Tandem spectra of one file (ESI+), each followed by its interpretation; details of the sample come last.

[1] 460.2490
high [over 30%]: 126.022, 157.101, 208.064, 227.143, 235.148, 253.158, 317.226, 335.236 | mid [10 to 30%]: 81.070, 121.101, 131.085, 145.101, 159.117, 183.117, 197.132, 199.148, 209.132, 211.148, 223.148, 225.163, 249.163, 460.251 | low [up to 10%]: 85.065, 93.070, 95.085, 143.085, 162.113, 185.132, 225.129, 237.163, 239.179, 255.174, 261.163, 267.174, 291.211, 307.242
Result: Level 3: related to the [M+H-2H2O]+ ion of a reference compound, CC(CCC(=O)NCCS(=O)(=O)O)C1CCC2C3C(O)CC4CC(=O)CCC4(C)C3CC(O)C12C, with -H2O (-18.0106 Da). (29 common, 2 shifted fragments) That gives C26H38NO4S+. The formula is firmer than the structure. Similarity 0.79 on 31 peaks. Eluted at 221 s.
Peak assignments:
  126.022 = C2H8NO3S+
  143.085 = C11H11+
  145.101 = C11H13+
  157.101 = C12H13+
  159.117 = C12H15+
  183.117 = C14H15+
  185.132 = C14H17+
  197.132 = C15H17+
  199.148 = C15H19+
  208.064 = C7H14NO4S+
  209.132 = C16H17+
  211.148 = C16H19+
  223.148 = C17H19+
  225.163 = C17H21+
  227.143 = C16H19O+
  235.148 = C18H19+
  237.163 = C18H21+
  239.179 = C18H23+
  249.163 = C19H21+
  253.158 = C18H21O+
  261.163 = C20H21+
  267.174 = C19H23O+
  307.242 = C23H31+
  317.226 = C24H29+
  335.236 = C24H31O+
  460.251 = precursor

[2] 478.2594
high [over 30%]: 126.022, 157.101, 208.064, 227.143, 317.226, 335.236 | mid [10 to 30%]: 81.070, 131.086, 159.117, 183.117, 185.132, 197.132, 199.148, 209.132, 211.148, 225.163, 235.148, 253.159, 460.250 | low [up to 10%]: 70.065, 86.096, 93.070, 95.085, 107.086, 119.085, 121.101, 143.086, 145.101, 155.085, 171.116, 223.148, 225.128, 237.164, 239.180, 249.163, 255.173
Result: Ion formula C26H40NO5S+; adduct and structure open. Likely class: Steroids and steroid derivatives. Possibly formed in the source. Confidence 0.99. Eluted at 221 s.
Peak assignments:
  70.065 = C4H8N+
  81.070 = C6H9+
  86.096 = C5H12N+
  93.070 = C7H9+
  95.085 = C7H11+
  107.086 = C8H11+
  119.085 = C9H11+
  121.101 = C9H13+
  126.022 = C2H8NO3S+
  131.086 = C10H11+
  143.086 = C11H11+
  145.101 = C11H13+
  155.085 = C12H11+
  157.101 = C12H13+
  159.117 = C12H15+
  171.116 = C13H15+
  183.117 = C14H15+
  185.132 = C14H17+
  197.132 = C15H17+
  199.148 = C15H19+
  208.064 = C7H14NO4S+
  209.132 = C16H17+
  211.148 = C16H19+
  223.148 = C17H19+
  225.128 = C16H17O+
  225.163 = C17H21+
  227.143 = C16H19O+
  235.148 = C18H19+
  237.164 = C18H21+
  239.180 = C18H23+
  249.163 = C19H21+
  253.159 = C18H21O+
  255.173 = C18H23O+
  317.226 = C24H29+
  335.236 = C24H31O+
  460.250 = C26H38NO4S+ (H2O lost)

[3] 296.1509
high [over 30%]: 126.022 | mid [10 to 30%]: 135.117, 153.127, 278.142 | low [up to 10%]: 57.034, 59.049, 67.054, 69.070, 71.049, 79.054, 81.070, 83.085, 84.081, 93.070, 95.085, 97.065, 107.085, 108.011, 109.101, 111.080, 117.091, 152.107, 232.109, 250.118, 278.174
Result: Ion C12H26NO5S+, likely [M+H]+ of C12H25NO5S; structure open. Likely class: Fatty Acyls. Confidence 0.98. Eluted at 223 s.
Peak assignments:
  69.070 = C5H9+
  93.070 = C7H9+
  97.065 = C6H9O+
  107.085 = C8H11+
  126.022 = C2H8NO3S+
  135.117 = C10H15+
  153.127 = C10H17O+
  278.142 = C12H24NO4S+ (H2O lost)

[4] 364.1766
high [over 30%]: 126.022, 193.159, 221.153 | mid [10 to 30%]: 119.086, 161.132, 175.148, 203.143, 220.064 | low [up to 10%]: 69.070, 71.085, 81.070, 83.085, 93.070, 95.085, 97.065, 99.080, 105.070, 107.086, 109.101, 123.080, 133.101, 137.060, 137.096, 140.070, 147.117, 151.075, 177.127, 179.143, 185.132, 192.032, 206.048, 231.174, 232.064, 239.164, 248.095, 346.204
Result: Ion formula C16H30NO6S+; adduct and structure open. This ion alone may not settle the call. Confidence 0.97. Eluted at 225 s.
Peak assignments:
  69.070 = C5H9+
  71.085 = C5H11+
  81.070 = C6H9+
  83.085 = C6H11+
  93.070 = C7H9+
  95.085 = C7H11+
  97.065 = C6H9O+
  99.080 = C6H11O+
  105.070 = C8H9+
  107.086 = C8H11+
  109.101 = C8H13+
  119.086 = C9H11+
  123.080 = C8H11O+
  126.022 = C2H8NO3S+
  133.101 = C10H13+
  137.060 = C8H9O2+
  137.096 = C9H13O+
  140.070 = C7H10NO2+
  147.117 = C11H15+
  151.075 = C9H11O2+
  161.132 = C12H17+
  175.148 = C13H19+
  177.127 = C12H17O+
  179.143 = C12H19O+
  185.132 = C14H17+
  192.032 = C6H10NO4S+
  193.159 = C13H21O+
  203.143 = C14H19O+
  206.048 = C7H12NO4S+
  220.064 = C8H14NO4S+
  221.153 = C14H21O2+
  232.064 = C9H14NO4S+
  239.164 = C14H23O3+
  248.095 = C10H18NO4S+

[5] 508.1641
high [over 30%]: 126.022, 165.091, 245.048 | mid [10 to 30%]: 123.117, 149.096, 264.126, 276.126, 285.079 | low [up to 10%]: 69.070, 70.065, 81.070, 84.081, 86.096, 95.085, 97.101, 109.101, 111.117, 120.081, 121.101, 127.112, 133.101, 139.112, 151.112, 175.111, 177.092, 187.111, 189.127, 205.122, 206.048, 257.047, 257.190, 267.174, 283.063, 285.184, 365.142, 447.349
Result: Ion C21H34NO9S2+, likely [M+H]+ of C21H33NO9S2; structure open. Confidence 0.92. Eluted at 226 s.
Peak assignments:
  86.096 = C5H12N+
  109.101 = C8H13+
  111.117 = C8H15+
  123.117 = C9H15+
  126.022 = C2H8NO3S+
  139.112 = C9H15O+
  149.096 = C10H13O+
  151.112 = C10H15O+
  165.091 = C10H13O2+
  187.111 = C13H15O+
  205.122 = C13H17O2+
  206.048 = C7H12NO4S+
  245.048 = C10H13O5S+
  257.047 = C11H13O5S+
  264.126 = C11H22NO4S+
  276.126 = C12H22NO4S+
  285.079 = C13H17O5S+
  285.184 = C19H25O2+
Ranked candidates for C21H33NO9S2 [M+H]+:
  0.17 Cc1c(C)c2c(c(C)c1OS(=O)(=O)O)CCC(C)(CCCC(C)C(=O)NCCS(=O)(=O)O)O2 (in silico)
  0.03 CC(=CCc1c(C)c(OS(=O)(=O)O)c(C)c(C)c1O)CCCC(C)C(=O)NCCS(=O)(=O)O (in silico)
  0.80 not listed

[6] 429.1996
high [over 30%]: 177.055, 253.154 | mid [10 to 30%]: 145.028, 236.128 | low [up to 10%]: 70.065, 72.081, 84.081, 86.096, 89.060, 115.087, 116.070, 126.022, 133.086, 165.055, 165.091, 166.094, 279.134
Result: Ion C23H29N2O6+, likely [M+H]+ of C23H28N2O6; structure open. Confidence 0.93. Eluted at 227 s.
Peak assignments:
  86.096 = C5H12N+
  145.028 = C9H5O2+
  165.091 = C10H13O2+
  177.055 = C10H9O3+
  236.128 = C13H18NO3+
  253.154 = C13H21N2O3+
Ranked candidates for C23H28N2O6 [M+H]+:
  0.20 COc1cc(C=CC(=O)NCCCCNC(=O)CCc2ccc(O)c(O)c2)ccc1O (in silico)
  0.80 not listed

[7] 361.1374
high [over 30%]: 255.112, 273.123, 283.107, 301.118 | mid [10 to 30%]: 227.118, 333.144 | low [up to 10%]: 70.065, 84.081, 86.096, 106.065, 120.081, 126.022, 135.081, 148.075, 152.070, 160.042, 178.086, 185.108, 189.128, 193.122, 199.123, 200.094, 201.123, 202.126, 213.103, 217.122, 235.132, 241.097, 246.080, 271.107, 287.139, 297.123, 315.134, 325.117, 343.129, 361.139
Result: Ion C18H21N2O6+, likely [M+H]+ of C18H20N2O6; structure open. Confidence 0.95. Eluted at 227 s.
Peak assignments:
  86.096 = C5H12N+
  178.086 = C10H12NO2+
  213.103 = C13H13N2O+
  227.118 = C14H15N2O+
  255.112 = C15H15N2O2+
  273.123 = C15H17N2O3+ (C3H4O3 lost)
  283.107 = C16H15N2O3+ (C2H6O3 lost)
  301.118 = C16H17N2O4+ (C2H4O2 lost)
  315.134 = C17H19N2O4+ (CH2O2 lost)
  333.144 = C17H21N2O5+ (CO lost)
  343.129 = C18H19N2O5+ (H2O lost)
  361.139 = precursor
Ranked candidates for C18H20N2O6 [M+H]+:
  0.09 CC1=C(CCC(=O)O)C(=Cc2[nH]c(C=O)c(C)c2CCC(=O)O)NC1=O (in silico)
  0.03 Cc1c(-c2[nH]c(C=O)c(CCC(=O)O)c2C)[nH]c(C=O)c1CCC(=O)O (in silico)
  0.03 Cc1c(C=O)[nH]c(-c2[nH]c(C=O)c(C)c2CCC(=O)O)c1CCC(=O)O (in silico)
  0.85 not listed

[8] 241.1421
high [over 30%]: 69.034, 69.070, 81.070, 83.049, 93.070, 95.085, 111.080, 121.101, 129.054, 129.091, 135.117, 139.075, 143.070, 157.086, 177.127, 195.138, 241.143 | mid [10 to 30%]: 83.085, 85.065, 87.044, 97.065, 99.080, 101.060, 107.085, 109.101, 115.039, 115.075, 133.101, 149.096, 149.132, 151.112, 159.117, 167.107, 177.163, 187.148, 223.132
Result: Ion C13H21O4+, likely [M+H]+ of C13H20O4; structure open. Confidence 0.90. Eluted at 228 s.
Peak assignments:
  69.034 = C4H5O+
  69.070 = C5H9+
  81.070 = C6H9+
  83.049 = C5H7O+
  83.085 = C6H11+
  85.065 = C5H9O+
  87.044 = C4H7O2+
  93.070 = C7H9+
  95.085 = C7H11+
  97.065 = C6H9O+
  99.080 = C6H11O+
  101.060 = C5H9O2+
  107.085 = C8H11+
  109.101 = C8H13+
  111.080 = C7H11O+
  115.039 = C5H7O3+
  115.075 = C6H11O2+
  121.101 = C9H13+
  129.054 = C6H9O3+
  129.091 = C7H13O2+
  133.101 = C10H13+
  135.117 = C10H15+
  139.075 = C8H11O2+
  143.070 = C7H11O3+ (C6H10O lost)
  149.096 = C10H13O+ (C3H8O3 lost)
  149.132 = C11H17+ (C2H4O4 lost)
  151.112 = C10H15O+ (C3H6O3 lost)
  157.086 = C8H13O3+ (C5H8O lost)
  159.117 = C12H15+ (CH6O4 lost)
  167.107 = C10H15O2+ (C3H6O2 lost)
  177.127 = C12H17O+ (CH2O2 + H2O lost)
  195.138 = C12H19O2+ (CH2O2 lost)
  223.132 = C13H19O3+ (H2O lost)
  241.143 = precursor

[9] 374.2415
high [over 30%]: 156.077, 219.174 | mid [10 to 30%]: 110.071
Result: Ion C21H32N3O3+, likely [M+H]+ of C21H31N3O3; structure open. Likely class: Carboxylic acids and derivatives. Confidence 0.98. Eluted at 229 s.
Peak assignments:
  110.071 = C5H8N3+
  156.077 = C6H10N3O2+
  219.174 = C15H23O+
Ranked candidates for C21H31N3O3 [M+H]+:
  0.20 CC(C)(C)c1cc(CNC(Cc2cnc[nH]2)C(=O)O)cc(C(C)(C)C)c1O (in silico)
  0.80 not listed

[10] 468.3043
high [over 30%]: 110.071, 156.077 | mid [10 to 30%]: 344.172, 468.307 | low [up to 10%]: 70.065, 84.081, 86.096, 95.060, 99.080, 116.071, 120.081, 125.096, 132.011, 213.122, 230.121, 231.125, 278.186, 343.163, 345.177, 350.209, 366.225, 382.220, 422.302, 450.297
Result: Ion C24H42N3O6+, likely [M+H]+ of C24H41N3O6; structure open. Likely class: Carboxylic acids and derivatives. Confidence 0.94. Eluted at 230 s.
Peak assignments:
  110.071 = C5H8N3+
  156.077 = C6H10N3O2+
  468.307 = precursor

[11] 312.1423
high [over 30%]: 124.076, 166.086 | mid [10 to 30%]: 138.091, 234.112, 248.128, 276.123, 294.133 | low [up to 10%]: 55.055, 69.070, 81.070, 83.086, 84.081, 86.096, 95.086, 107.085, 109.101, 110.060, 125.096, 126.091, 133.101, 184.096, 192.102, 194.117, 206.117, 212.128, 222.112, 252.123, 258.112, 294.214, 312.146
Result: Ion formula C15H22NO6+; adduct and structure open. Confidence 0.99. Eluted at 230 s.
Peak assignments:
  124.076 = C7H10NO+
  138.091 = C8H12NO+
  166.086 = C9H12NO2+
  194.117 = C11H16NO2+
  206.117 = C12H16NO2+
  234.112 = C13H16NO3+ (C2H6O3 lost)
  248.128 = C14H18NO3+ (CH2O2 + H2O lost)
  276.123 = C15H18NO4+ (2 H2O lost)
  294.133 = C15H20NO5+ (H2O lost)
  312.146 = precursor

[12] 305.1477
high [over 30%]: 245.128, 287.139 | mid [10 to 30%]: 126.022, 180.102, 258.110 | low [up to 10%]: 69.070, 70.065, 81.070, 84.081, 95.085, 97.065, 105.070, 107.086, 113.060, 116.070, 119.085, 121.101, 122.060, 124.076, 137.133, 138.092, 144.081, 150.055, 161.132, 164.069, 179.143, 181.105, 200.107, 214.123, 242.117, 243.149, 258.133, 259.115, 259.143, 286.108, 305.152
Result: Ion C16H21N2O4+, likely [M+H]+ of C16H20N2O4; structure open. Likely class: Pyrrolines. Confidence 0.94. Eluted at 231 s.
Peak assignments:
  81.070 = C6H9+
  95.085 = C7H11+
  124.076 = C7H10NO+
  138.092 = C8H12NO+
  150.055 = C8H8NO2+
  161.132 = C12H17+
  180.102 = C10H14NO2+
  214.123 = C14H16NO+ (C2H5NO3 lost)
  242.117 = C15H16NO2+ (CH5NO2 lost)
  243.149 = C15H19N2O+ (CH2O3 lost)
  245.128 = C14H17N2O2+ (C2H4O2 lost)
  259.143 = C15H19N2O2+ (CH2O2 lost)
  287.139 = C16H19N2O3+ (H2O lost)
  305.152 = precursor
Ranked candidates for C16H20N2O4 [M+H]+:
  0.11 CCC1=C(C=C2NC(=O)C(CCC(=O)O)=C2C)NC(=O)C1C
  0.11 CCC1C(=O)NC(C=C2NC(=O)C(CCC(=O)O)=C2C)=C1C
  0.78 not listed

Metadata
Source: Nasua nasua
Mass spectrometer: Q Exactive
Method: LC-MS/MS, Q Exactive, DDA
Material: feces
Extract: 50% methanol
Study: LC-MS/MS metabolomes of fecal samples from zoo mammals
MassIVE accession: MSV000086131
